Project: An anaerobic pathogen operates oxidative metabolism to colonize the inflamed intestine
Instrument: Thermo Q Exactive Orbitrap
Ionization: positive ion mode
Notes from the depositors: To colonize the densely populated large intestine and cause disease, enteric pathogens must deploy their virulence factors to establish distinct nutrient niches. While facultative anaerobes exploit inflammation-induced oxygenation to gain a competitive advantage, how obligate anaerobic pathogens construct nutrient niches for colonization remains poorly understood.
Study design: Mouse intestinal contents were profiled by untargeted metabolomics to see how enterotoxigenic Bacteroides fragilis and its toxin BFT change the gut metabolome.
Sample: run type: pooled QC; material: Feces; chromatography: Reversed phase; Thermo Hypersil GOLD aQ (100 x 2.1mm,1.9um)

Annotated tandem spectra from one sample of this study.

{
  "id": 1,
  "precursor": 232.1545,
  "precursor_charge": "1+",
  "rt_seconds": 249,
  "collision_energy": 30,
  "ions": [[85.029, 1000, "C4H5O2+ (C7H17NO2 lost)"], [232.154, 883, "precursor"], [173.081, 203, "C8H13O4+ (C3H9N lost)"], [60.081, 132, "C3H10N+ (C8H12O4 lost)"], [144.102, 29, "C7H14NO2+ (C4H8O2 lost)"]]
}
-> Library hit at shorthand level: CAR 4:0 | C11H22NO4 | [M]+.

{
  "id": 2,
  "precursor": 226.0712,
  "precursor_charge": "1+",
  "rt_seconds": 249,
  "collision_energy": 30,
  "ions": [[226.071, 1000, "precursor"], [180.066, 564, "C9H10NO3+ (CH2O2 lost)"], [70.065, 241, "C4H8N+ (C6H4O5 lost)"], [182.082, 207, "C9H12NO3+ (CO2 lost)"], [152.071, 161, "C8H10NO2+ (C2H2O3 lost)"], [208.061, 110, "C10H10NO4+ (H2O lost)"], [136.076, 109, "C8H10NO+ (C2H2O4 lost)"], [126.055, 61, "C6H8NO2+ (C4H4O3 lost)"], [84.081, 49], [154.086, 49, "C8H12NO2+ (C2O3 lost)"], [139.003, 46], [101.060, 35, "C5H9O2+ (C5H3NO3 lost)"], [84.045, 29, "C4H6NO+ (C6H6O4 lost)"], [140.071, 29, "C7H10NO2+ (C3H2O3 lost)"], [162.055, 26, "C9H8NO2+ (CH2O2 + H2O lost)"], [55.054, 23, "C4H7+ (C6H5NO5 lost)"], [86.097, 23], [56.050, 22], [120.081, 18], [164.071, 16], [175.119, 15], [122.060, 14], [203.110, 12], [208.096, 12], [114.066, 11]]
}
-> Likely formula C10H11NO5 ([M+H]+, ion C10H12NO5+).

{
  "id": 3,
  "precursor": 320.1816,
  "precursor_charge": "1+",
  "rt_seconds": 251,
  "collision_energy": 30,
  "ions": [[189.087, 1000, "C7H13N2O4+ (C6H13NO2 lost)"], [116.071, 603, "C5H10NO2+"], [161.092, 422, "C6H13N2O3+ (C7H13NO3 lost)"], [86.097, 391, "C5H12N+"], [143.082, 365, "C6H11N2O2+ (C7H15NO4 lost)"], [302.173, 312], [84.081, 306, "C5H10N+"], [70.065, 235, "C4H8N+"], [110.071, 216, "C5H8N3+"], [132.102, 206, "C6H14NO2+ (C7H12N2O4 lost)"], [60.045, 163, "C2H6NO+"], [74.060, 161, "C3H8NO+"], [98.060, 160, "C5H8NO+"], [129.102, 149, "C6H13N2O+ (C7H13NO5 lost)"], [233.149, 131, "C10H21N2O4+ (C3H5NO2 lost)"], [275.176, 100], [130.086, 90, "C6H12NO2+ (C7H14N2O4 lost)"], [147.113, 76, "C6H15N2O2+ (C7H11NO4 lost)"], [171.076, 71, "C7H11N2O3+ (C6H15NO3 lost)"], [197.128, 70, "C10H17N2O2+ (C3H9NO4 lost)"], [72.081, 66, "C4H10N+"], [187.145, 63, "C9H19N2O2+ (C4H7NO4 lost)"], [251.150, 60, "C11H23O6+ (C2H3N3 lost)"], [56.050, 58, "C3H6N+"], [243.134, 51, "C11H19N2O4+ (C2H7NO2 lost)"], [102.055, 49, "C4H8NO2+"], [84.045, 48, "C4H6NO+"], [210.823, 46]]
}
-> Likely formula C13H25N3O6 ([M+H]+, ion C13H26N3O6+). Likely class: Carboxylic acids and derivatives.
Candidates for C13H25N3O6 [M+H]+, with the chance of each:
  Ser-Thr-Ile, CCC(C)C(NC(=O)C(NC(=O)C(N)CO)C(C)O)C(=O)O: 11%
  Ser-Thr-Leu, CC(C)CC(NC(=O)C(NC(=O)C(N)CO)C(C)O)C(=O)O: 9%
  not listed: 80%

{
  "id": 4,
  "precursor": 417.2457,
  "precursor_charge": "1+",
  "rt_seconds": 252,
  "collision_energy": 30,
  "ions": [[417.245, 1000, "precursor"], [86.097, 333, "C5H12N+"], [175.119, 129, "C6H15N4O2+"], [70.065, 62, "C4H8N+"], [158.092, 51, "C6H12N3O2+"], [271.176, 42, "C12H23N4O3+ (C5H10N2O3 lost)"], [156.113, 41, "C7H14N3O+"], [116.071, 36, "C5H10NO2+"], [60.056, 26], [197.128, 20, "C10H17N2O2+"], [399.236, 19, "C17H31N6O5+ (H2O lost)"], [115.087, 18, "C5H11N2O+"], [112.087, 18, "C5H10N3+"], [225.123, 16, "C11H17N2O3+ (C6H16N4O3 lost)"], [173.129, 14, "C8H17N2O2+"], [215.139, 12], [84.081, 10], [60.045, 10], [72.081, 9], [130.097, 9], [102.055, 9], [69.070, 8], [133.097, 7], [155.118, 7], [288.203, 7]]
}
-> Likely formula C17H32N6O6 ([M+H]+, ion C17H33N6O6+). Likely class: Polypeptides.

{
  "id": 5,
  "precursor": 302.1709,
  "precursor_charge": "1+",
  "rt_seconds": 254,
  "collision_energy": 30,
  "ions": [[132.066, 1000, "C5H10NO3+ (C8H14N2O2 lost)"], [143.118, 328, "C7H15N2O+ (C6H9NO4 lost)"], [102.091, 281, "C5H12NO+"], [86.097, 280, "C5H12N+"], [86.061, 111, "C4H8NO+"], [72.081, 105, "C4H10N+"], [171.113, 103, "C8H15N2O2+ (C5H9NO3 lost)"], [123.117, 86, "C9H15+ (C4H9N3O5 lost)"], [84.081, 76, "C5H10N+"], [70.065, 59, "C4H8N+"], [185.165, 44, "C10H21N2O+ (C3H3NO4 lost)"], [116.071, 32], [129.102, 28], [213.160, 27], [62.060, 26], [84.045, 24], [147.113, 22]]
}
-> The ion is C13H24N3O5+. Likely class: Carboxylic acids and derivatives. Possibly formed in the source.

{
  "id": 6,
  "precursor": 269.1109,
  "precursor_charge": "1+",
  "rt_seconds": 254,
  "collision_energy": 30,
  "ions": [[269.110, 1000, "precursor"], [156.027, 139, "C4H7NNaO4+ (C6H11NO lost)"], [154.084, 75, "C6H13NNaO2+ (C4H5NO3 lost)"], [70.065, 64, "C4H8N+ (C6H10NNaO5 lost)"], [72.081, 54, "C4H10N+ (C6H8NNaO5 lost)"], [122.096, 54, "C8H12N+ (C2H6NNaO5 lost)"], [84.081, 33, "C5H10N+ (C5H8NNaO5 lost)"], [181.146, 30], [86.097, 26, "C5H12N+ (C5H6NNaO5 lost)"], [252.083, 22], [251.102, 20], [120.080, 20, "C8H10N+ (C2H8NNaO5 lost)"], [225.134, 19], [164.118, 14], [134.096, 14, "C9H12N+ (CH6NNaO5 lost)"], [224.091, 12, "C9H15NNaO4+ (CH3NO lost)"], [175.119, 12], [116.070, 11, "C5H10NO2+ (C5H8NNaO3 lost)"], [114.102, 10], [129.102, 9, "C6H13N2O+ (C4H5NaO4 lost)"], [110.071, 8], [147.091, 7, "C9H11N2+ (CH7NaO5 lost)"], [191.080, 7, "C8H12N2NaO2+ (C2H6O3 lost)"], [223.108, 7], [80.050, 6, "C5H6N+ (C5H12NNaO5 lost)"], [197.074, 6], [140.069, 6], [55.054, 6, "C4H7+"]]
}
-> Likely formula C10H18N2O5 ([M+Na]+, ion C10H18N2NaO5+).

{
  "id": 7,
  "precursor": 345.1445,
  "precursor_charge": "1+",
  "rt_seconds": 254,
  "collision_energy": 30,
  "ions": [[136.076, 1000, "C8H10NO+"], [345.139, 168], [72.081, 68], [86.097, 68], [182.081, 61, "C9H12NO3+ (C9H9NO2 lost)"], [70.065, 61], [84.081, 54], [119.049, 39, "C8H7O+"], [116.071, 23], [222.078, 23], [129.102, 21], [91.054, 21, "C7H7+"], [328.118, 20, "C18H18NO5+ (NH3 lost)"], [107.049, 20, "C7H7O+"]]
}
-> [M+H]+ of C18H20N2O5. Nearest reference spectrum Tyr-Tyr, NC(Cc1ccc(O)cc1)C(O)=NC(Cc1ccc(O)cc1)C(=O)O; the fit is partial, so an isomer is as likely.

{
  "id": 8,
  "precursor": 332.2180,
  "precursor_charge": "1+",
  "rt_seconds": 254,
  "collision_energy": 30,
  "ions": [[86.097, 1000, "C5H12N+"], [243.134, 517, "C11H19N2O4+ (C4H11NO lost)"], [215.139, 353, "C10H19N2O3+ (C5H11NO2 lost)"], [185.165, 292, "C10H21N2O+ (C5H9NO4 lost)"], [213.160, 280, "C11H21N2O2+ (C4H9NO3 lost)"], [201.087, 188, "C8H13N2O4+ (C7H17NO lost)"], [72.081, 170, "C4H10N+"], [102.055, 90, "C4H8NO2+"], [219.098, 73, "C8H15N2O5+ (C7H15N lost)"], [90.055, 64, "C3H8NO2+"], [120.081, 58, "C8H10N+"], [84.081, 46, "C5H10N+"], [70.065, 46, "C4H8N+"], [84.045, 37], [314.208, 33], [219.134, 31], [155.082, 24], [111.055, 21]]
}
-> Likely formula C15H29N3O5 ([M+H]+, ion C15H30N3O5+). Likely class: Polypeptides.
Candidates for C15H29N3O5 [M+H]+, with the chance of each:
  Leu-Val-Thr, CC(C)CC(N)C(=O)NC(C(=O)NC(C(=O)O)C(C)O)C(C)C: 9%
  Val-Leu-Thr, CC(C)CC(NC(=O)C(N)C(C)C)C(=O)NC(C(=O)O)C(C)O: 5%
  Ile-Val-Thr, CCC(C)C(N)C(=O)NC(C(=O)NC(C(=O)O)C(C)O)C(C)C: 4%
  not listed: 82%

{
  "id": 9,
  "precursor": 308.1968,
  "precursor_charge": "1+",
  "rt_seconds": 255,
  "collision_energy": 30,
  "ions": [[308.197, 1000, "precursor"], [84.081, 154, "C5H10N+"], [130.086, 99, "C6H12NO2+ (C10H14N2O lost)"], [137.107, 90, "C8H13N2+ (C8H13NO3 lost)"], [126.091, 51, "C7H12NO+ (C9H14N2O2 lost)"], [264.207, 44, "C15H26N3O+ (CO2 lost)"], [86.097, 36, "C5H12N+"], [266.186, 34, "C14H24N3O2+ (C2H2O lost)"], [60.045, 23, "C2H6NO+"], [172.097, 17, "C8H14NO3+ (C8H12N2 lost)"], [70.065, 16, "C4H8N+"], [85.065, 15, "C5H9O+"], [203.093, 13], [221.165, 13, "C13H21N2O+ (C3H5NO2 lost)"], [102.091, 10, "C5H12NO+"], [262.190, 8], [116.070, 8, "C5H10NO2+ (C11H16N2O lost)"], [72.081, 7, "C4H10N+"], [220.180, 7], [290.188, 6], [129.102, 6], [67.054, 6], [154.086, 6], [84.045, 6], [262.120, 6], [77.046, 5]]
}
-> The ion is C16H26N3O3+. Likely class: Carboxylic acids and derivatives.
Candidates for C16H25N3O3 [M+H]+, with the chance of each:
  CC(=O)NC(CCCCn1c(C)nc2c1CCCC2)C(=O)O (in silico): 9%
  CC(=O)NC(CCCCn1ccnc1C1CCCC1)C(=O)O (in silico): 4%
  not listed: 87%

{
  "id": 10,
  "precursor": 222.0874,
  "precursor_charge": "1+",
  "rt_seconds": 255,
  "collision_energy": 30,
  "ions": [[222.087, 1000, "precursor"], [134.060, 561, "C8H8NO+ (C2H4N2O2 lost)"], [204.077, 290, "C10H10N3O2+ (H2O lost)"], [86.097, 32]]
}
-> The ion is C10H12N3O3+.

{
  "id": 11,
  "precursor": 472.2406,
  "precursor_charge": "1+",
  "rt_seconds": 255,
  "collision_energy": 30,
  "ions": [[70.065, 1000, "C4H8N+"], [472.241, 799, "precursor"], [227.103, 582, "C10H15N2O4+"], [199.108, 395, "C9H15N2O3+"], [340.187, 369, "C16H26N3O5+ (C4H8N2O3 lost)"], [86.097, 298, "C5H12N+"], [246.145, 244, "C10H20N3O4+"], [133.061, 209, "C4H9N2O3+"], [215.139, 146, "C10H19N2O3+"], [189.087, 133, "C7H13N2O4+"], [455.215, 124, "C20H31N4O8+ (NH3 lost)"], [84.081, 122, "C5H10N+"], [171.076, 92, "C7H11N2O3+"], [284.162, 68], [116.070, 63, "C5H10NO2+"], [102.055, 58, "C4H8NO2+"], [454.228, 57], [229.119, 51, "C10H17N2O4+"], [72.081, 51, "C4H10N+"], [129.102, 44, "C6H13N2O+"], [86.060, 44, "C4H8NO+"], [84.045, 41, "C4H6NO+"], [197.129, 35], [110.072, 32], [143.081, 31], [375.187, 29], [340.143, 28], [183.112, 27]]
}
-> Likely formula C20H33N5O8 ([M+H]+, ion C20H34N5O8+). Likely class: Polypeptides.
Candidates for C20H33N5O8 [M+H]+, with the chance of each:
  CCC(C)C(NC(=O)C(CCC(=O)O)NC(=O)C1CCCN1)C(=O)NC(CC(N)=O)C(=O)O (in silico): 8%
  CC(C)CC(NC(=O)C(CCC(=O)O)NC(=O)C1CCCN1)C(=O)NC(CC(N)=O)C(=O)O (in silico): 7%
  not listed: 85%

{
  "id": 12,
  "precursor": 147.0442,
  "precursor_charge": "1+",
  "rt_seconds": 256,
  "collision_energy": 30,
  "ions": [[147.044, 1000, "precursor"], [119.049, 881, "C8H7O+ (CO lost)"], [91.055, 210, "C7H7+ (C2O2 lost)"], [84.081, 24]]
}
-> The ion is C9H7O2+.

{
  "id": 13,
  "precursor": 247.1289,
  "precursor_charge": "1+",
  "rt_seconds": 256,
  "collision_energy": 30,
  "ions": [[201.123, 1000, "C9H17N2O3+ (CH2O2 lost)"], [86.097, 811, "C5H12N+ (C5H7NO5 lost)"], [247.129, 714, "precursor"], [132.102, 424, "C6H14NO2+ (C4H5NO3 lost)"], [70.029, 283, "C3H4NO+ (C7H15NO4 lost)"], [74.024, 171, "C2H4NO2+ (C8H15NO3 lost)"], [155.118, 78, "C8H15N2O+ (C2H4O4 lost)"], [229.119, 61, "C10H17N2O4+ (H2O lost)"], [88.040, 36], [183.113, 23], [184.097, 20]]
}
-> The ion is C10H19N2O5+.

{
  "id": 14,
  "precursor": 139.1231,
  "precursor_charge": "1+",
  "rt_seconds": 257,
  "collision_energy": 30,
  "ions": [[139.123, 1000, "precursor"], [96.068, 80], [116.966, 19], [111.968, 12], [83.061, 8, "C4H7N2+ (C4H8 lost)"], [97.076, 6, "C5H9N2+ (C3H6 lost)"], [98.956, 6]]
}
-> The ion is C8H15N2+.
Candidates, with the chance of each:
  C4mim, CCCCn1cc[n+](C)c1 as [M]+: 22%
  1-methyl-5-(2-methylpropyl)imidazole, CC(C)Cc1cncn1C as [M+H]+: 13%
  not listed: 65%

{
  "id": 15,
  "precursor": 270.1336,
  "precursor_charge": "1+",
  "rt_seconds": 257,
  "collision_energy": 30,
  "ions": [[270.134, 1000, "precursor"], [224.128, 203, "C12H18NO3+ (CH2O2 lost)"], [140.071, 166, "C7H10NO2+ (C6H10O3 lost)"], [85.065, 64, "C5H9O+ (C8H11NO4 lost)"], [67.054, 16, "C5H7+"], [125.047, 9], [57.070, 6]]
}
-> Ion formula probably C13H20NO5+.

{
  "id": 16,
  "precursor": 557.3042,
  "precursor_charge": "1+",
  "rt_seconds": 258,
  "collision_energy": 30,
  "ions": [[557.305, 1000, "precursor"], [70.065, 268, "C4H8N+"], [201.124, 120, "C9H17N2O3+"], [442.278, 92, "C19H36N7O5+ (C4H5NO3 lost)"], [255.145, 81], [84.081, 77, "C5H10N+"], [312.167, 71, "C13H22N5O4+"], [86.097, 55, "C5H12N+"], [215.115, 48], [127.087, 43, "C6H11N2O+"], [155.081, 40, "C7H11N2O2+"], [158.094, 38], [175.119, 37, "C6H15N4O2+"], [115.087, 34, "C5H11N2O+"], [129.102, 32, "C6H13N2O+"], [102.055, 28, "C4H8NO2+"], [61.920, 27], [229.119, 27], [72.081, 27, "C4H10N+"], [140.082, 25, "C6H10N3O+"], [116.070, 25, "C5H10NO2+"], [84.045, 24, "C4H6NO+"], [112.087, 21, "C5H10N3+"], [136.076, 20, "C8H10NO+"], [272.171, 20], [212.139, 19, "C10H18N3O2+"], [126.055, 17, "C6H8NO2+"], [182.063, 16]]
}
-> Likely formula C23H40N8O8 ([M+H]+, ion C23H41N8O8+). Likely class: Polypeptides.

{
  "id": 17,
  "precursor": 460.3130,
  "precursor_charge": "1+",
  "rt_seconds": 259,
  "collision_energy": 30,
  "ions": [[460.314, 1000, "precursor"], [86.097, 273, "C5H12N+"], [147.113, 203, "C6H15N2O2+"], [129.102, 172, "C6H13N2O+"], [84.081, 165, "C5H10N+"], [72.081, 147, "C4H10N+"], [260.197, 121, "C12H26N3O3+"], [130.086, 112, "C6H12NO2+"], [187.144, 96, "C9H19N2O2+"], [70.065, 85, "C4H8N+"], [183.113, 69, "C9H15N2O2+"], [173.128, 61, "C8H17N2O2+"], [201.124, 56, "C9H17N2O3+"], [442.301, 52], [128.107, 47, "C7H14NO+"], [215.140, 34, "C10H19N2O3+"], [116.071, 33, "C5H10NO2+"], [84.045, 30, "C4H6NO+"], [209.839, 27], [361.244, 25, "C16H33N4O5+ (C5H9NO lost)"], [296.197, 23, "C15H26N3O3+ (C6H16N2O3 lost)"], [110.071, 21, "C5H8N3+"], [102.055, 20, "C4H8NO2+"], [197.129, 18, "C10H17N2O2+"], [331.218, 17], [74.060, 17, "C3H8NO+"], [242.187, 17, "C12H24N3O2+"], [258.109, 15, "C10H16N3O5+"]]
}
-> Likely formula C21H41N5O6 ([M+H]+, ion C21H42N5O6+).
Candidates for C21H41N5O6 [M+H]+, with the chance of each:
  CC(C)CC(N)C(=O)NC(C(=O)NC(C(=O)NC(CCCCN)C(=O)O)C(C)C)C(C)O (in silico): 6%
  CC(C)CC(NC(=O)C(NC(=O)C(N)C(C)C)C(C)O)C(=O)NC(CCCCN)C(=O)O (in silico): 4%
  not listed: 90%

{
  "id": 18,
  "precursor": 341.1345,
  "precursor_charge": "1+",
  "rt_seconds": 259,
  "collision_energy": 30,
  "ions": [[189.123, 1000, "C8H17N2O3+ (C7H4O4 lost)"], [84.081, 334, "C5H10N+"], [153.018, 283, "C7H5O4+ (C8H16N2O3 lost)"], [129.102, 237, "C6H13N2O+"], [341.133, 159, "precursor"], [236.092, 144, "C12H14NO4+ (C3H7NO3 lost)"], [86.097, 71, "C5H12N+"], [147.113, 68, "C6H15N2O2+ (C9H6O5 lost)"], [130.086, 59, "C6H12NO2+"], [70.065, 58, "C4H8N+"], [171.113, 58, "C8H15N2O2+ (C7H6O5 lost)"], [323.123, 52], [110.071, 35], [172.097, 29], [116.071, 29], [72.081, 28], [126.092, 25], [299.125, 24], [156.077, 21]]
}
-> Likely formula C15H20N2O7 ([M+H]+, ion C15H21N2O7+). Likely class: Carboxylic acids and derivatives.

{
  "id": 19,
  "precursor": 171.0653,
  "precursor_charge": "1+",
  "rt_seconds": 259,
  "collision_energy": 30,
  "ions": [[111.044, 1000, "C6H7O2+ (C2H4O2 lost)"], [125.060, 591, "C7H9O2+ (CH2O2 lost)"], [97.065, 444, "C6H9O+ (C2H2O3 lost)"], [153.055, 316, "C8H9O3+ (H2O lost)"], [83.050, 190, "C5H7O+ (C3H4O3 lost)"], [89.072, 150], [171.065, 142, "precursor"], [129.054, 124, "C6H9O3+ (C2H2O lost)"], [72.044, 84], [143.070, 44, "C7H11O3+ (CO lost)"], [79.055, 39], [72.081, 38], [69.070, 38], [85.065, 34], [147.970, 33], [55.055, 32], [89.077, 32], [83.086, 30], [84.081, 29], [60.080, 26], [158.855, 25], [81.070, 25]]
}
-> Likely formula C8H10O4 ([M+H]+, ion C8H11O4+).

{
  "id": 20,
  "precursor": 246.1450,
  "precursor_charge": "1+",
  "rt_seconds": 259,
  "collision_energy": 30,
  "ions": [[86.097, 1000, "C5H12N+ (C5H8N2O4 lost)"], [132.102, 813, "C6H14NO2+ (C4H6N2O2 lost)"], [87.056, 228, "C3H7N2O+ (C7H13NO3 lost)"], [115.050, 227, "C4H7N2O2+ (C6H13NO2 lost)"], [189.124, 207, "C8H17N2O3+ (C2H3NO lost)"], [143.118, 135, "C7H15N2O+ (C3H5NO3 lost)"], [72.081, 106, "C4H10N+ (C6H10N2O4 lost)"], [200.091, 78, "C9H14NO4+ (CH6N2 lost)"], [246.143, 75, "precursor"], [70.065, 68, "C4H8N+ (C6H12N2O4 lost)"], [84.081, 60, "C5H10N+ (C5H10N2O4 lost)"], [116.070, 55, "C5H10NO2+ (C5H10N2O2 lost)"], [228.087, 47], [154.086, 42, "C8H12NO2+ (C2H8N2O2 lost)"], [210.076, 36], [192.065, 36], [201.124, 31], [182.082, 30], [171.113, 25], [228.136, 24], [147.114, 22]]
}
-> The ion is C10H20N3O4+. Likely class: Carboxylic acids and derivatives.
